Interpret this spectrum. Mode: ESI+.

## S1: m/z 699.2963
223.0475 10
225.0230 5
281.0373 4
284.9968 10
285.2300 13
299.0505 16
311.2471 11
313.2637 7
341.0062 5
355.0605 32
356.0613 9
359.0202 10
360.0204 3
371.0921 11
429.0821 5
493.1729 4
508.1967 3
519.3408 7
521.4524 7
537.2072 4
549.2014 4
557.4529 4
562.4814 3
621.2625 54
622.2656 24
623.2622 25
624.2673 7
649.2596 24 C33H35F2N6O6+
650.2648 10
651.2556 9 C32H36FN6O8+
681.2833 100 C34H39F2N6O7+
682.2889 31
683.2810 30
684.2842 8
697.4772 10
699.2957 11 precursor
Interpretation: Best formula C34H40F2N6O8 as [M+H]+; not identified further. Observed at 9.0 min.

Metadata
Organism listed for the study: Rivulariaceae
Acquired on: maXis
Preparation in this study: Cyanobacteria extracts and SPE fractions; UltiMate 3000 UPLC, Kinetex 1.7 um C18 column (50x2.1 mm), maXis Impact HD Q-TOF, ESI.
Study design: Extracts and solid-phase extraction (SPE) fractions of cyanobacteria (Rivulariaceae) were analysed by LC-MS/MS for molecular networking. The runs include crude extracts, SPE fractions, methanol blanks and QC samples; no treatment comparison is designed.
Sample: method: C18 reversed phase LC-MS/MS, maXis Q-TOF, ESI
Dataset: Cyanobacteria extracts and fractions - LC-MSMS
Repository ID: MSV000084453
